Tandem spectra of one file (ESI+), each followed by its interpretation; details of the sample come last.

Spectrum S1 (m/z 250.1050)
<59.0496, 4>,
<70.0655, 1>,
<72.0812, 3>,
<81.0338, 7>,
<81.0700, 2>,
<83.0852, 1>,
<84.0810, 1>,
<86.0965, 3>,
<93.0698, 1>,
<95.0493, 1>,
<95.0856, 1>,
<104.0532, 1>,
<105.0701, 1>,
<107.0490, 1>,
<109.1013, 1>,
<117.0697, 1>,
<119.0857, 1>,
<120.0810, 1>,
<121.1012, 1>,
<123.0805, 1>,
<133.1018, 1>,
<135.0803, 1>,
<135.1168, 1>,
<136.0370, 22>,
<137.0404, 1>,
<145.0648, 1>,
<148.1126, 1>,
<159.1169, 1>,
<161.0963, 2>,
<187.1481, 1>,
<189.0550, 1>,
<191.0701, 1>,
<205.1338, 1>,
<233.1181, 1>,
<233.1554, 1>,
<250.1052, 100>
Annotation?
Fragment formulas: 161.0963 C11H13O+, 136.0370 C5H7NNaO2+, 86.0965 C5H12N+, 81.0338 C5H5O+, 72.0812 C4H10N+, 59.0496 C3H7O+. Likely formula C11H17NO4 ([M+Na]+, ion C11H17NNaO4+). (p = 0.91). It comes off at 2.8 min.

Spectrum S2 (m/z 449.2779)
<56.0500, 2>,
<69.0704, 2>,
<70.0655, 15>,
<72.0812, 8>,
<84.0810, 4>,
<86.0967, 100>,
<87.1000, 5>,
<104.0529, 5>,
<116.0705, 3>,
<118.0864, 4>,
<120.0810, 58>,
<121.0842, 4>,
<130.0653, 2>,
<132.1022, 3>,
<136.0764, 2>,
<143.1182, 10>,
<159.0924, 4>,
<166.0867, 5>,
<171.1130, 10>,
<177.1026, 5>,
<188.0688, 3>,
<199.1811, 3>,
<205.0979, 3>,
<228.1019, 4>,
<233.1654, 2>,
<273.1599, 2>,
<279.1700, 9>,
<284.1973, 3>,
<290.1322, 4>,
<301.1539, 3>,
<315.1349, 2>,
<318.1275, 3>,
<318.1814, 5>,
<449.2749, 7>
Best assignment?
Main product ions: 279.1700 C15H23N2O3+, 171.1130 C8H15N2O2+, 143.1182 C7H15N2O+, 86.0967 C5H12N+, 72.0812 C4H10N+, 70.0655 C4H8N+. Likely formula C23H36N4O5 ([M+H]+, ion C23H37N4O5+). Class: Polypeptides. (p = 0.95). It comes off at 2.9 min.

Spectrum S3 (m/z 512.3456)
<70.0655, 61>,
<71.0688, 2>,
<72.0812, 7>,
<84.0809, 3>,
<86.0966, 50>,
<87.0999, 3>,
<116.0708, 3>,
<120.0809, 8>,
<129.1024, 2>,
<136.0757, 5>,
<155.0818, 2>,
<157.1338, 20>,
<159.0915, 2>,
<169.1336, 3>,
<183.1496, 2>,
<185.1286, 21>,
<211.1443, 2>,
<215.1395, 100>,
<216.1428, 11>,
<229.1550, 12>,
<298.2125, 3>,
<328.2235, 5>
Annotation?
Fragment formulas: 215.1395 C10H19N2O3+, 185.1286 C9H17N2O2+, 86.0966 C5H12N+, 70.0655 C4H8N+. Likely formula C25H45N5O6 ([M+H]+, ion C25H46N5O6+). Class: Polypeptides. (p = 0.97). It comes off at 2.8 min.

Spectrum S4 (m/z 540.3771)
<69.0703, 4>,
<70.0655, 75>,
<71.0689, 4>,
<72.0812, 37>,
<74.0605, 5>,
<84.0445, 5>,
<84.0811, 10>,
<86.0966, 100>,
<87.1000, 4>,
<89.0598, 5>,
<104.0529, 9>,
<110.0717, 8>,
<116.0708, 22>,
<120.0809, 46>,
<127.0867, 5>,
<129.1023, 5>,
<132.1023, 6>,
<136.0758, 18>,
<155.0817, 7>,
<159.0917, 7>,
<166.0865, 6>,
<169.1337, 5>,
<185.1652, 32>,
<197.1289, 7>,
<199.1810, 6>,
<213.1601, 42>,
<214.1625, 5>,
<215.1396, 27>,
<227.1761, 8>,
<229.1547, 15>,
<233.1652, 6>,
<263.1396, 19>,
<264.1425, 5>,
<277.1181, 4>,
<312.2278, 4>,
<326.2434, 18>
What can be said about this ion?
Assigned ions: 213.1601 C11H21N2O2+, 86.0966 C5H12N+, 72.0812 C4H10N+, 70.0655 C4H8N+. Likely formula C27H49N5O6 ([M+H]+, ion C27H50N5O6+). (p = 0.97). It comes off at 2.8 min.
Chance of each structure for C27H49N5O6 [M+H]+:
- CCC(C)C(NC(=O)C(CC(C)C)NC(=O)C(N)C(C)C)C(=O)NC(C(=O)N1CCCC1C(=O)O)C(C)C, p=0.09
- CCC(C)C(NC(=O)C(NC(=O)C(N)CC(C)C)C(C)C)C(=O)NC(C(=O)N1CCCC1C(=O)O)C(C)C (in silico), p=0.03
- not listed, p=0.88

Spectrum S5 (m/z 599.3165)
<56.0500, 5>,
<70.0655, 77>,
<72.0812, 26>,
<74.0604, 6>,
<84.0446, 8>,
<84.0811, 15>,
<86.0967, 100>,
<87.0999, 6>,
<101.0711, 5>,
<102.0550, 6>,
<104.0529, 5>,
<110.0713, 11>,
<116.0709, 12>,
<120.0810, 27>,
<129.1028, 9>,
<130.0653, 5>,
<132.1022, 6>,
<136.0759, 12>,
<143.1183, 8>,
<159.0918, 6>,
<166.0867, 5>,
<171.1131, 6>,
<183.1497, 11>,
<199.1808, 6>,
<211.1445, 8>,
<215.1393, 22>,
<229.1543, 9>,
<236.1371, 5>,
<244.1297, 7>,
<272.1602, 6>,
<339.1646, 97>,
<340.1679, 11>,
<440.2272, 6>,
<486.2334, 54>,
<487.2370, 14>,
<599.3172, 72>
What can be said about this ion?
Assigned ions: 215.1393 C10H19N2O3+, 136.0759 C8H10NO+, 86.0967 C5H12N+, 84.0811 C5H10N+, 72.0812 C4H10N+, 70.0655 C4H8N+. Likely formula C28H44N6O7 ([M+Na]+, ion C28H44N6NaO7+). Class: Polypeptides. (p = 0.94). It comes off at 2.8 min.

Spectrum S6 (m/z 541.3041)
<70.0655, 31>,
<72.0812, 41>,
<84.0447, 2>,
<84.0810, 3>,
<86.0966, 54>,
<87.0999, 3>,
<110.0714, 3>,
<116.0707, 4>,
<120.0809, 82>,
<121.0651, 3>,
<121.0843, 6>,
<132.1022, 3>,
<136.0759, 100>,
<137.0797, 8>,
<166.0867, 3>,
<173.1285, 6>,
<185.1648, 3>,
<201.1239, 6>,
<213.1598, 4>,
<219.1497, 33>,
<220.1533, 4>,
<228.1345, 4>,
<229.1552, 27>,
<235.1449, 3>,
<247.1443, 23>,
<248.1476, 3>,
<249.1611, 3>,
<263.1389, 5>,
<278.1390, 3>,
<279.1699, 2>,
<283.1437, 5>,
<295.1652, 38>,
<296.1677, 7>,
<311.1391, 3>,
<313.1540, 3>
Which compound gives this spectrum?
Assigned ions: 295.1652 C15H23N2O4+, 219.1497 C13H19N2O+, 136.0759 C8H10NO+, 86.0966 C5H12N+, 72.0812 C4H10N+, 70.0655 C4H8N+. Likely formula C29H40N4O6 ([M+H]+, ion C29H41N4O6+). (p = 0.92). It comes off at 3.0 min.
Chance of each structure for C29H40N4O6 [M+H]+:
- CCC(C)C(NC(=O)C(Cc1ccc(O)cc1)NC(=O)C(Cc1ccccc1)NC(=O)C(N)C(C)C)C(=O)O (in silico), p=0.12
- not listed, p=0.88

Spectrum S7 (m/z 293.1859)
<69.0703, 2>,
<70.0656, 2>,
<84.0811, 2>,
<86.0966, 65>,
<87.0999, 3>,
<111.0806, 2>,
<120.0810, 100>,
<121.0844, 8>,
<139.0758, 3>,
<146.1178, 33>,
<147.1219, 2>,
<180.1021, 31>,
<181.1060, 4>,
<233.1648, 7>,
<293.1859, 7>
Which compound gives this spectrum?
Peaks explained: 180.1021 C10H14NO2+, 146.1178 C7H16NO2+, 86.0966 C5H12N+. Likely formula C16H24N2O3 ([M+H]+, ion C16H25N2O3+). Class: Carboxylic acids and derivatives. (p = 0.97). It comes off at 2.8 min.
Chance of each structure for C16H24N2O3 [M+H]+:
- COC(=O)C(CC(C)C)NC(=O)C(N)Cc1ccccc1, p=0.46
- COC(=O)C(Cc1ccccc1)NC(=O)C(N)CC(C)C, p=0.07
- CCC(C)C(NC(=O)C(N)Cc1ccccc1)C(=O)OC (in silico), p=0.03
- not listed, p=0.44

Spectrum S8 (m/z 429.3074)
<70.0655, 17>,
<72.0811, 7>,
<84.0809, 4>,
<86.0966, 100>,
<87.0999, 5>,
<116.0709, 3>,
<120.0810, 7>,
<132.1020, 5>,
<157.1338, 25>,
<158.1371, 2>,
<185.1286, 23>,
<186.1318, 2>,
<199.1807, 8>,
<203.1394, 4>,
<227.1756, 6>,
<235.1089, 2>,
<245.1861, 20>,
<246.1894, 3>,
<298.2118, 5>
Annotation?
Assigned ions: 245.1861 C12H25N2O3+, 185.1286 C9H17N2O2+, 157.1338 C8H17N2O+, 86.0966 C5H12N+. Likely formula C21H40N4O5 ([M+H]+, ion C21H41N4O5+). Class: Polypeptides. (p = 0.99). It comes off at 2.8 min.

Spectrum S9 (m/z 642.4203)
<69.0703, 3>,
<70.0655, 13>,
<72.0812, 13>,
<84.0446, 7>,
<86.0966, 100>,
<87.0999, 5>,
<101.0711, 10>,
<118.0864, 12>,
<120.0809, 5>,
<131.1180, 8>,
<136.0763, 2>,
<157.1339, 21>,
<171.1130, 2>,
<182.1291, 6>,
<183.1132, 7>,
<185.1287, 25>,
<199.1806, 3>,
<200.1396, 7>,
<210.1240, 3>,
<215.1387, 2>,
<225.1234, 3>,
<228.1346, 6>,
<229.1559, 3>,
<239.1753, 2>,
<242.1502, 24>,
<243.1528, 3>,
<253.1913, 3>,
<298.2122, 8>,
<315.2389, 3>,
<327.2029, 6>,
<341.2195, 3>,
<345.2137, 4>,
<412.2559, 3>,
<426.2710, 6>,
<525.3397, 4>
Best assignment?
Fragments: 185.1287 C9H17N2O2+, 86.0966 C5H12N+. Likely formula C30H55N7O8 ([M+H]+, ion C30H56N7O8+). Class: Carboxylic acids and derivatives. (p = 0.96). It comes off at 2.8 min.

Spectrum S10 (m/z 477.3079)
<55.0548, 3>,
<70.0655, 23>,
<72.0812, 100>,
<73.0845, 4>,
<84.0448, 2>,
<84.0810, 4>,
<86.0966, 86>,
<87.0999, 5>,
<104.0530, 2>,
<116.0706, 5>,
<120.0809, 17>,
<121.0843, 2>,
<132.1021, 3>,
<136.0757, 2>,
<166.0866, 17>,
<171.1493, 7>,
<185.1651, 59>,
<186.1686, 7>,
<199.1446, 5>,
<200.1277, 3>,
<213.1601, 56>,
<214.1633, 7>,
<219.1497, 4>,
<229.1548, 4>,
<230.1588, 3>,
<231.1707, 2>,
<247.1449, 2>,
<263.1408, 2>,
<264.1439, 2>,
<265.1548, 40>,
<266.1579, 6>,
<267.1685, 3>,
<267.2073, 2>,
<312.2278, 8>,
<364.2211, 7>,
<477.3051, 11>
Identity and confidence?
Assigned ions: 265.1548 C14H21N2O3+, 213.1601 C11H21N2O2+, 185.1651 C10H21N2O+, 86.0966 C5H12N+, 72.0812 C4H10N+, 70.0655 C4H8N+. Likely formula C25H40N4O5 ([M+H]+, ion C25H41N4O5+). Class: Polypeptides. (p = 0.98). It comes off at 2.8 min.
Chance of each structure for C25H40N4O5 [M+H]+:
- CCC(C)C(N)C(=O)NC(C(=O)NC(C(=O)NC(Cc1ccccc1)C(=O)O)C(C)C)C(C)C (in silico), p=0.19
- CC(C)CC(N)C(=O)NC(C(=O)NC(C(=O)NC(Cc1ccccc1)C(=O)O)C(C)C)C(C)C (in silico), p=0.03
- not listed, p=0.78

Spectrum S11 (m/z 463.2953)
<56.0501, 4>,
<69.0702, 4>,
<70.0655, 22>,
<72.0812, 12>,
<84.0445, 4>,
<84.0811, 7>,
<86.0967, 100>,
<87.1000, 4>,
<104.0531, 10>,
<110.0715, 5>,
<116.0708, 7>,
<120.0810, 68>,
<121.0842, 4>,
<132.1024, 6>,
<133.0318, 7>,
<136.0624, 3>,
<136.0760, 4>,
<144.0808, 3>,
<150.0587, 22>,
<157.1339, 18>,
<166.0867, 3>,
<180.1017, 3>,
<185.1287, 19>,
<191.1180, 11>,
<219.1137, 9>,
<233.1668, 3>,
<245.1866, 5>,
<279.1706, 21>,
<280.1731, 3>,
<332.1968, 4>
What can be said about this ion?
Assigned ions: 86.0967 C5H12N+, 70.0655 C4H8N+. Likely formula C24H38N4O5 ([M+H]+, ion C24H39N4O5+). Class: Polypeptides. (p = 0.95). It comes off at 3.0 min.

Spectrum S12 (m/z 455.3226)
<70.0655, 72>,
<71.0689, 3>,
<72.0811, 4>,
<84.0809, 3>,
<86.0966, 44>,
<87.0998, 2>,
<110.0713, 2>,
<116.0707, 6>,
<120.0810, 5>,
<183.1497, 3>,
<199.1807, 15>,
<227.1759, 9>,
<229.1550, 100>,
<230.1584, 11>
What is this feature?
Fragments: 229.1550 C11H21N2O3+, 199.1807 C11H23N2O+, 86.0966 C5H12N+, 70.0655 C4H8N+. Composition C23H43N4O5+; not identified further. Class: Polypeptides. (p = 1.00). It comes off at 2.8 min.

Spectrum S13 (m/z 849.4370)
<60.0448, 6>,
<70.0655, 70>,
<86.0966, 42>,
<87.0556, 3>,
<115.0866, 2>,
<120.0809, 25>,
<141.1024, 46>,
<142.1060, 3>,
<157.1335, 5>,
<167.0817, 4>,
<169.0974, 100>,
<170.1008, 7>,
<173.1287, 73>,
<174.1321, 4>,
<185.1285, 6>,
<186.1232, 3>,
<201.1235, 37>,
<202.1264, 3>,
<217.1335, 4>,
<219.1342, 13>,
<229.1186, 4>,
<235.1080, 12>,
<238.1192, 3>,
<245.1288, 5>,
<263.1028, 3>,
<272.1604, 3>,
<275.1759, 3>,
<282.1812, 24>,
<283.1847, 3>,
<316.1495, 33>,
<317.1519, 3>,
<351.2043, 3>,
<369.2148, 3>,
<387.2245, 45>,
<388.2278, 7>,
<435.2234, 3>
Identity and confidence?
Main product ions: 173.1287 C8H17N2O2+, 169.0974 C8H13N2O2+, 141.1024 C7H13N2O+, 70.0655 C4H8N+. Composition C39H61N8O13+; not identified further. Class: Polypeptides. (p = 0.95). It comes off at 2.9 min.

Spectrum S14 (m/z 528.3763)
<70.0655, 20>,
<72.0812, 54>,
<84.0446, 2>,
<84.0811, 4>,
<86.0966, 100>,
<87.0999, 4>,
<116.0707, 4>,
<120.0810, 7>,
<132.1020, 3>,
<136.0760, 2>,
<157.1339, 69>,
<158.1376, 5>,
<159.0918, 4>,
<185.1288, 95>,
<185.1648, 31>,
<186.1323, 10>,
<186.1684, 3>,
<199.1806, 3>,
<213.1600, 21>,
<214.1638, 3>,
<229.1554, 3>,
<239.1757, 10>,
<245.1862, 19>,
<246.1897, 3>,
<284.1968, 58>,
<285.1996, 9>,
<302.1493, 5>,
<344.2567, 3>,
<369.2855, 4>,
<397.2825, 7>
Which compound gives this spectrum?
Main product ions: 284.1968 C14H26N3O3+, 185.1288 C9H17N2O2+, 157.1339 C8H17N2O+, 86.0966 C5H12N+. Likely formula C26H49N5O6 ([M+H]+, ion C26H50N5O6+). Class: Carboxylic acids and derivatives. (p = 0.98). It comes off at 3.0 min.

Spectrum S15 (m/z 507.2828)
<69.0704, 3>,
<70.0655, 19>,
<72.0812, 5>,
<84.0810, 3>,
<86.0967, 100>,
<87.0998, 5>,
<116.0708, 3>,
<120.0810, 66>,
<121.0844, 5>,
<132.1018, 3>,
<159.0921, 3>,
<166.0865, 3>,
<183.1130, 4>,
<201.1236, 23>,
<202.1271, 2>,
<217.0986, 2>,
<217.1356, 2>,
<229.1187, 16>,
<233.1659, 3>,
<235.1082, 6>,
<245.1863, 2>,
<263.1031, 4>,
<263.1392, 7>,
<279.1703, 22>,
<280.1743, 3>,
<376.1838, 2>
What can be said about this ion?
Likely formula C25H38N4O7 ([M+H]+, ion C25H39N4O7+). (p = 0.80). It comes off at 3.0 min.

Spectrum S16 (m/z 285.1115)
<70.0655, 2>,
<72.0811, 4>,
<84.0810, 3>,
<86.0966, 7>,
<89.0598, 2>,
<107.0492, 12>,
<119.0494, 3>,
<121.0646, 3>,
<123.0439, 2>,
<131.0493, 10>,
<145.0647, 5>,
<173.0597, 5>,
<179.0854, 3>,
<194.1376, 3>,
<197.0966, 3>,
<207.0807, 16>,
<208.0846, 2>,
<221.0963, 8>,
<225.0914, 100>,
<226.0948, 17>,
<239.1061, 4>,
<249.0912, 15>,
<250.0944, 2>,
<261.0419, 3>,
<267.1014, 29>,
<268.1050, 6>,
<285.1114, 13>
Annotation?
Peaks explained: 267.1014 C17H15O3+, 225.0914 C15H13O2+. Composition C17H17O4+; not identified further. (p = 1.00). It comes off at 2.8 min.

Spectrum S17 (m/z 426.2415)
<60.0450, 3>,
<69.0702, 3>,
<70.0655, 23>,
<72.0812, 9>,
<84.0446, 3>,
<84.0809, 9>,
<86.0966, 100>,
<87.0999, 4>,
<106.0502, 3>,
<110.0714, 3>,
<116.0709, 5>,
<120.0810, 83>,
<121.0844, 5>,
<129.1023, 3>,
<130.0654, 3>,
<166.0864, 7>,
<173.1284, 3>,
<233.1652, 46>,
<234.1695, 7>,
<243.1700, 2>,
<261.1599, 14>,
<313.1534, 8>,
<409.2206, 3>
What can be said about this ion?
Fragment formulas: 233.1652 C14H21N2O+, 86.0966 C5H12N+. Likely formula C24H31N3O4 ([M+H]+, ion C24H32N3O4+). Class: Polypeptides. (p = 1.00). It comes off at 3.0 min.
Chance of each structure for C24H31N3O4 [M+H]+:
- Ile-Phe-Phe, CCC(C)C(N)C(=O)NC(Cc1ccccc1)C(=O)NC(Cc1ccccc1)C(=O)O, p=0.44
- Leu-Phe-Phe, CC(C)CC(N)C(=O)NC(Cc1ccccc1)C(=O)NC(Cc1ccccc1)C(=O)O, p=0.09
- not listed, p=0.47

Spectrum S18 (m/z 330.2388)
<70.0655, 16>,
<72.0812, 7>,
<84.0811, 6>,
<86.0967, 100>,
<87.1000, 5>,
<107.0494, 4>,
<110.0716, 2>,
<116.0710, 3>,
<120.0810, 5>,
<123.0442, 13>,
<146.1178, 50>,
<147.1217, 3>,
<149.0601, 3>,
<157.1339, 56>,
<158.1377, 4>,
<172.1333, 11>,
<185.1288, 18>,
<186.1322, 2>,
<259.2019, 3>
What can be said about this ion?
Peaks explained: 185.1288 C9H17N2O2+, 157.1339 C8H17N2O+, 146.1178 C7H16NO2+, 86.0967 C5H12N+. Likely formula C16H31N3O4 ([M+H]+, ion C16H32N3O4+). Class: Polypeptides. (p = 0.99). It comes off at 2.8 min.

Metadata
Species: Mus musculus
Acquired on: Q Exactive
Preparation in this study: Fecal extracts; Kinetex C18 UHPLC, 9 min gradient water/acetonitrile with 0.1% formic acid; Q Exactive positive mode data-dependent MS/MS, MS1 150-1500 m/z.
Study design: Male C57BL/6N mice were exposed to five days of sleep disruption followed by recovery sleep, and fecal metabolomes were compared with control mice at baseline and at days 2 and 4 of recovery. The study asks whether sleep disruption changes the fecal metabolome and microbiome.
Strain: C57BL/6N
Material: feces
Method: C18 UHPLC, Q Exactive, positive mode
Data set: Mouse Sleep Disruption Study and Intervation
